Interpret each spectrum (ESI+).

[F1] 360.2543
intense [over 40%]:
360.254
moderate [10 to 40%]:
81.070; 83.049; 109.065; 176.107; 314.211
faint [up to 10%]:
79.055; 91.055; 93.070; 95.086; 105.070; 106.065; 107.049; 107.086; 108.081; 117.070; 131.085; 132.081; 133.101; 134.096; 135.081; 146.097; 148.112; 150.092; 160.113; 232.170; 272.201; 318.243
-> Best ion formula, uncertain: C22H34NO3+. RT 14.2 min.
Assigned peaks: m/z 360.254 C22H34NO3+ (precursor); m/z 318.243 C20H32NO2+ (loss of C2H2O); m/z 314.211 C20H28NO2+ (loss of C2H6O); m/z 272.201 C18H26NO+ (loss of C4H8O2); m/z 232.170 C15H22NO+; m/z 176.107 C11H14NO+; m/z 160.113 C11H14N+; m/z 150.092 C9H12NO+; m/z 148.112 C10H14N+; m/z 146.097 C10H12N+; m/z 135.081 C9H11O+; m/z 134.096 C9H12N+; m/z 133.101 C10H13+; m/z 132.081 C9H10N+; m/z 131.085 C10H11+; m/z 117.070 C9H9+; m/z 109.065 C7H9O+; m/z 108.081 C7H10N+; m/z 107.086 C8H11+; m/z 107.049 C7H7O+; m/z 106.065 C7H8N+; m/z 105.070 C8H9+; m/z 95.086 C7H11+; m/z 93.070 C7H9+; m/z 91.055 C7H7+; m/z 83.049 C5H7O+; m/z 81.070 C6H9+; m/z 79.055 C6H7+

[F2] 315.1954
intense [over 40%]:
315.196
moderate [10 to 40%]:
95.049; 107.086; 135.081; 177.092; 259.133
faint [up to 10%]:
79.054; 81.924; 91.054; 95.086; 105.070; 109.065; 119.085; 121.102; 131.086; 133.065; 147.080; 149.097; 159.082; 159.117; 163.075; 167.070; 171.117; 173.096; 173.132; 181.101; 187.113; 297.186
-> Composition C20H27O3+; not identified further. RT 14.8 min.
Assigned peaks: m/z 315.196 C20H27O3+ (precursor); m/z 297.186 C20H25O2+ (loss of H2O); m/z 259.133 C16H19O3+ (loss of C4H8); m/z 187.113 C13H15O+; m/z 181.101 C14H13+; m/z 177.092 C11H13O2+; m/z 173.132 C13H17+; m/z 173.096 C12H13O+; m/z 171.117 C13H15+; m/z 167.070 C9H11O3+; m/z 163.075 C10H11O2+; m/z 159.117 C12H15+; m/z 159.082 C11H11O+; m/z 149.097 C10H13O+; m/z 147.080 C10H11O+; m/z 135.081 C9H11O+; m/z 133.065 C9H9O+; m/z 131.086 C10H11+; m/z 121.102 C9H13+; m/z 119.085 C9H11+; m/z 109.065 C7H9O+; m/z 107.086 C8H11+; m/z 105.070 C8H9+; m/z 95.086 C7H11+; m/z 95.049 C6H7O+; m/z 91.054 C7H7+; m/z 79.054 C6H7+

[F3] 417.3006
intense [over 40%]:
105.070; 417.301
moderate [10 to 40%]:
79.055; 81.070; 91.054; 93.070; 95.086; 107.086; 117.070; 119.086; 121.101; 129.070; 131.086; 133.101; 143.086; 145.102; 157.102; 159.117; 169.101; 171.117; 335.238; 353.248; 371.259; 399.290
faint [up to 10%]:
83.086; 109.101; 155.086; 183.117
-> Composition C26H41O4+; not identified further. RT 14.3 min.
Assigned peaks: m/z 417.301 C26H41O4+ (precursor); m/z 399.290 C26H39O3+ (loss of H2O); m/z 371.259 C24H35O3+ (loss of C2H6O); m/z 353.248 C24H33O2+ (loss of C2H8O2); m/z 335.238 C24H31O+ (loss of C2H10O3); m/z 183.117 C14H15+; m/z 171.117 C13H15+; m/z 169.101 C13H13+; m/z 159.117 C12H15+; m/z 157.102 C12H13+; m/z 155.086 C12H11+; m/z 145.102 C11H13+; m/z 143.086 C11H11+; m/z 133.101 C10H13+; m/z 131.086 C10H11+; m/z 129.070 C10H9+; m/z 121.101 C9H13+; m/z 119.086 C9H11+; m/z 117.070 C9H9+; m/z 109.101 C8H13+; m/z 107.086 C8H11+; m/z 105.070 C8H9+; m/z 95.086 C7H11+; m/z 93.070 C7H9+; m/z 91.054 C7H7+; m/z 83.086 C6H11+; m/z 81.070 C6H9+; m/z 79.055 C6H7+

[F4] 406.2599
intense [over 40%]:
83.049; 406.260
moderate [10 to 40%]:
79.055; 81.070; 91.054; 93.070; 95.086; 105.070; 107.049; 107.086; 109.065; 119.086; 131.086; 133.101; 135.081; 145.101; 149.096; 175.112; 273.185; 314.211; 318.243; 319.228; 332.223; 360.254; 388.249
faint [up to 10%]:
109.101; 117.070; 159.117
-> Best ion formula, uncertain: C23H36NO5+. RT 13.9 min.
Assigned peaks: m/z 406.260 C23H36NO5+ (precursor); m/z 388.249 C23H34NO4+ (loss of H2O); m/z 360.254 C22H34NO3+ (loss of CH2O2); m/z 332.223 C20H30NO3+ (loss of C3H6O2); m/z 319.228 C20H31O3+ (loss of C3H5NO2); m/z 318.243 C20H32NO2+ (loss of C3H4O3); m/z 314.211 C20H28NO2+ (loss of C3H8O3); m/z 273.185 C18H25O2+; m/z 175.112 C12H15O+; m/z 159.117 C12H15+; m/z 149.096 C10H13O+; m/z 145.101 C11H13+; m/z 135.081 C9H11O+; m/z 133.101 C10H13+; m/z 131.086 C10H11+; m/z 119.086 C9H11+; m/z 117.070 C9H9+; m/z 109.101 C8H13+; m/z 109.065 C7H9O+; m/z 107.086 C8H11+; m/z 107.049 C7H7O+; m/z 105.070 C8H9+; m/z 95.086 C7H11+; m/z 93.070 C7H9+; m/z 91.054 C7H7+; m/z 83.049 C5H7O+; m/z 81.070 C6H9+; m/z 79.055 C6H7+

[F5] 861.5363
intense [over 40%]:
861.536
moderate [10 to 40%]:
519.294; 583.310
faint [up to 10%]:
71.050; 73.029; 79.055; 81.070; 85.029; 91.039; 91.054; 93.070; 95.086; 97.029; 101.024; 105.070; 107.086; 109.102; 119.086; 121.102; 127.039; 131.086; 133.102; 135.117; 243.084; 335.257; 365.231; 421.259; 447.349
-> Ion C46H78NaO13+, likely [M+Na]+ of C46H78O13; structure open. RT 13.6 min.
Assigned peaks: m/z 861.536 C46H78NaO13+ (precursor); m/z 519.294 C27H44NaO8+; m/z 447.349 C28H47O4+; m/z 421.259 C24H37O6+; m/z 365.231 C19H34NaO5+; m/z 335.257 C19H36NaO3+; m/z 243.084 C9H16NaO6+; m/z 135.117 C10H15+; m/z 133.102 C10H13+; m/z 131.086 C10H11+; m/z 127.039 C6H7O3+; m/z 121.102 C9H13+; m/z 119.086 C9H11+; m/z 109.102 C8H13+; m/z 107.086 C8H11+; m/z 105.070 C8H9+; m/z 101.024 C4H5O3+; m/z 97.029 C5H5O2+; m/z 95.086 C7H11+; m/z 93.070 C7H9+; m/z 91.054 C7H7+; m/z 91.039 C3H7O3+; m/z 85.029 C4H5O2+; m/z 81.070 C6H9+; m/z 79.055 C6H7+; m/z 73.029 C3H5O2+; m/z 71.050 C4H7O+

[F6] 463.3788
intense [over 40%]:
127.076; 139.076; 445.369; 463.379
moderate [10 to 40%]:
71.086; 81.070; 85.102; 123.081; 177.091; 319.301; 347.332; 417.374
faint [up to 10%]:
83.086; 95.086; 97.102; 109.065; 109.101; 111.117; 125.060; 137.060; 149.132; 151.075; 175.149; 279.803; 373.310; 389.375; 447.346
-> Best ion formula, uncertain: C29H51O4+. RT 15.3 min.
Assigned peaks: m/z 463.379 C29H51O4+ (precursor); m/z 447.346 C28H47O4+ (loss of CH4); m/z 445.369 C29H49O3+ (loss of H2O); m/z 417.374 C28H49O2+ (loss of CH2O2); m/z 373.310 C25H41O2+ (loss of C4H10O2); m/z 347.332 C24H43O+; m/z 319.301 C22H39O+; m/z 177.091 C11H13O2+; m/z 151.075 C9H11O2+; m/z 139.076 C8H11O2+; m/z 127.076 C7H11O2+; m/z 125.060 C7H9O2+; m/z 123.081 C8H11O+; m/z 109.101 C8H13+; m/z 109.065 C7H9O+; m/z 95.086 C7H11+; m/z 85.102 C6H13+; m/z 83.086 C6H11+; m/z 81.070 C6H9+; m/z 71.086 C5H11+

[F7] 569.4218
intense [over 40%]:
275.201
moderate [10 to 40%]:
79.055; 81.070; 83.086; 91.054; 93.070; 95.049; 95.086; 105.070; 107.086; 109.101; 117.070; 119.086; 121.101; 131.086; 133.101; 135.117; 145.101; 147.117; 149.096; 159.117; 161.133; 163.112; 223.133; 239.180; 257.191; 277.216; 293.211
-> Composition C36H57O5+; not identified further. RT 14.1 min.
Assigned peaks: m/z 293.211 C18H29O3+; m/z 277.216 C18H29O2+; m/z 275.201 C18H27O2+; m/z 257.191 C18H25O+; m/z 239.180 C18H23+; m/z 223.133 C13H19O3+; m/z 163.112 C11H15O+; m/z 161.133 C12H17+; m/z 159.117 C12H15+; m/z 149.096 C10H13O+; m/z 147.117 C11H15+; m/z 145.101 C11H13+; m/z 135.117 C10H15+; m/z 133.101 C10H13+; m/z 131.086 C10H11+; m/z 121.101 C9H13+; m/z 119.086 C9H11+; m/z 117.070 C9H9+; m/z 109.101 C8H13+; m/z 107.086 C8H11+; m/z 105.070 C8H9+; m/z 95.086 C7H11+; m/z 95.049 C6H7O+; m/z 93.070 C7H9+; m/z 91.054 C7H7+; m/z 83.086 C6H11+; m/z 81.070 C6H9+; m/z 79.055 C6H7+

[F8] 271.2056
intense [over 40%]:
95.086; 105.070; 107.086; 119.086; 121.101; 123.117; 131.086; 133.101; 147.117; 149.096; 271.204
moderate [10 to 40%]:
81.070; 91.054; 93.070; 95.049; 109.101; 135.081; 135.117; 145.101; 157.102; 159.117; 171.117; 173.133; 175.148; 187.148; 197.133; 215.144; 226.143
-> Unknown. RT 14.1 min.

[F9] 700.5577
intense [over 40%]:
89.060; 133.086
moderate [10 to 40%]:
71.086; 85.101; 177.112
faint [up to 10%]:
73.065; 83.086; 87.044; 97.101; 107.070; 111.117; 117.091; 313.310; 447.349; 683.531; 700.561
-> Ion C36H78NO11+, likely [M+NH4]+ of C36H74O11; structure open. Likely class: Organooxygen compounds. RT 15.1 min.
Assigned peaks: m/z 700.561 C36H78NO11+ (precursor); m/z 313.310 C20H41O2+; m/z 177.112 C8H17O4+; m/z 133.086 C6H13O3+; m/z 117.091 C6H13O2+; m/z 111.117 C8H15+; m/z 97.101 C7H13+; m/z 89.060 C4H9O2+; m/z 87.044 C4H7O2+; m/z 85.101 C6H13+; m/z 83.086 C6H11+; m/z 73.065 C4H9O+; m/z 71.086 C5H11+
Ranked candidates for C36H74O11 [M+NH4]+: CCCCCCCCCCCCCCCCOCCOCCOCCOCCOCCOCCOCCOCCOCCOCCO (0.50); something else (0.50)

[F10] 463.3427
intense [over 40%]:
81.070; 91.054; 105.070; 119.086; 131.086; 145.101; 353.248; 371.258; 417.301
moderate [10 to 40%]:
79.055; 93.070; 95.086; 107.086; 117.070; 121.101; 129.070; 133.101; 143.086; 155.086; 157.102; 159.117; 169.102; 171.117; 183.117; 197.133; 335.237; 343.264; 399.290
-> Best ion formula, uncertain: C28H47O5+. RT 14.3 min.
Assigned peaks: m/z 417.301 C26H41O4+ (loss of C2H6O); m/z 399.290 C26H39O3+ (loss of C2H8O2); m/z 343.264 C23H35O2+; m/z 197.133 C15H17+; m/z 183.117 C14H15+; m/z 171.117 C13H15+; m/z 169.102 C13H13+; m/z 159.117 C12H15+; m/z 157.102 C12H13+; m/z 155.086 C12H11+; m/z 145.101 C11H13+; m/z 143.086 C11H11+; m/z 133.101 C10H13+; m/z 131.086 C10H11+; m/z 129.070 C10H9+; m/z 121.101 C9H13+; m/z 119.086 C9H11+; m/z 117.070 C9H9+; m/z 107.086 C8H11+; m/z 105.070 C8H9+; m/z 95.086 C7H11+; m/z 93.070 C7H9+; m/z 91.054 C7H7+; m/z 81.070 C6H9+; m/z 79.055 C6H7+

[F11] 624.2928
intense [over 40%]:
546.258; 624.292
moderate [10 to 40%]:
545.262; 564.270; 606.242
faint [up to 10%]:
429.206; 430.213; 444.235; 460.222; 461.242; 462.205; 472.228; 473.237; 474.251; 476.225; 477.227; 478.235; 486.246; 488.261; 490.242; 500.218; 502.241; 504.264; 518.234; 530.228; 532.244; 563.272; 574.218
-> Unknown. RT 14.4 min.

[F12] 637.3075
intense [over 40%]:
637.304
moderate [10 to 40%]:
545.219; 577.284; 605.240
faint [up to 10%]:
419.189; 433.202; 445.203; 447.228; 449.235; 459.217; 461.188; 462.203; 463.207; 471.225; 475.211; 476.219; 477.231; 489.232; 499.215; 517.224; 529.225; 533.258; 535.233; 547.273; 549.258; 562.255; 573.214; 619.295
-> Not annotated. RT 14.1 min.

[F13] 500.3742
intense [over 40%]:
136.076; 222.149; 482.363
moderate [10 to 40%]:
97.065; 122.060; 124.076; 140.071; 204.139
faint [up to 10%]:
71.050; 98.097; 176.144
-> Composition C31H50NO4+; not identified further. RT 14.5 min.
Assigned peaks: m/z 482.363 C31H48NO3+ (loss of H2O); m/z 222.149 C13H20NO2+; m/z 204.139 C13H18NO+; m/z 140.071 C7H10NO2+; m/z 136.076 C8H10NO+; m/z 124.076 C7H10NO+; m/z 122.060 C7H8NO+; m/z 98.097 C6H12N+; m/z 97.065 C6H9O+; m/z 71.050 C4H7O+

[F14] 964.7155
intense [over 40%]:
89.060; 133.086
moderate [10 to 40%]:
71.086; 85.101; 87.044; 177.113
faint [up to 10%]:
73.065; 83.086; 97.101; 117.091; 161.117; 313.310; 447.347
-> Ion C48H102NO17+, likely [M+NH4]+ of C48H98O17; structure open. RT 15.1 min.
Assigned peaks: m/z 447.347 C28H47O4+; m/z 177.113 C8H17O4+; m/z 133.086 C6H13O3+; m/z 117.091 C6H13O2+; m/z 89.060 C4H9O2+; m/z 87.044 C4H7O2+; m/z 85.101 C6H13+; m/z 83.086 C6H11+; m/z 73.065 C4H9O+; m/z 71.086 C5H11+
Ranked candidates for C48H98O17 [M+NH4]+: CCCCCCCCCCCCCCCCOCCOCCOCCOCCOCCOCCOCCOCCOCCOCCOCCOCCOCCOCCOCCOCCO (0.30); something else (0.70)

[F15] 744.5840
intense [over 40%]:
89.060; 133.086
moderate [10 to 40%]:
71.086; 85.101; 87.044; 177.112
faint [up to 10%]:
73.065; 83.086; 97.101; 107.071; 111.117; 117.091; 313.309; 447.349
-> Ion C38H82NO12+, likely [M+NH4]+ of C38H78O12; structure open. RT 15.1 min.
Assigned peaks: m/z 177.112 C8H17O4+; m/z 133.086 C6H13O3+; m/z 117.091 C6H13O2+; m/z 107.071 C4H11O3+; m/z 97.101 C7H13+; m/z 89.060 C4H9O2+; m/z 87.044 C4H7O2+; m/z 85.101 C6H13+; m/z 83.086 C6H11+; m/z 73.065 C4H9O+; m/z 71.086 C5H11+
Ranked candidates for C38H78O12 [M+NH4]+: CCCCCCCCCCCCCCCCOCCOCCOCCOCCOCCOCCOCCOCCOCCOCCOCCO (0.44); something else (0.56)

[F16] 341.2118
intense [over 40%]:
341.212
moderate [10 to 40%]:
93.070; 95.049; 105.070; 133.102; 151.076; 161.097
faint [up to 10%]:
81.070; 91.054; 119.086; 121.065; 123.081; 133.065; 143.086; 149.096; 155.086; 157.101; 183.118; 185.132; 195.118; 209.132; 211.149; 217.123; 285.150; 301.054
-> Composition C22H29O3+; not identified further. RT 14.8 min.
Assigned peaks: m/z 341.212 C22H29O3+ (precursor); m/z 217.123 C14H17O2+; m/z 211.149 C16H19+; m/z 209.132 C16H17+; m/z 195.118 C15H15+; m/z 185.132 C14H17+; m/z 183.118 C14H15+; m/z 161.097 C11H13O+; m/z 157.101 C12H13+; m/z 155.086 C12H11+; m/z 151.076 C9H11O2+; m/z 149.096 C10H13O+; m/z 143.086 C11H11+; m/z 133.102 C10H13+; m/z 133.065 C9H9O+; m/z 123.081 C8H11O+; m/z 121.065 C8H9O+; m/z 119.086 C9H11+; m/z 105.070 C8H9+; m/z 95.049 C6H7O+; m/z 93.070 C7H9+; m/z 91.054 C7H7+; m/z 81.070 C6H9+

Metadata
Organism listed for the study: Solanum lycopersicum
Instrument: Q Exactive
Study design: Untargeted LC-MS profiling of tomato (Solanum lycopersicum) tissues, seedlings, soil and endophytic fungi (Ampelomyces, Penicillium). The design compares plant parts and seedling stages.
This injection: method: Scherzo column, positive ESI, Q Exactive; material: soil; extract: methanol-water (1:1)
Data set: Tomato Endophyte Positive Mode
Keywords: Tomato, Endophyte
MassIVE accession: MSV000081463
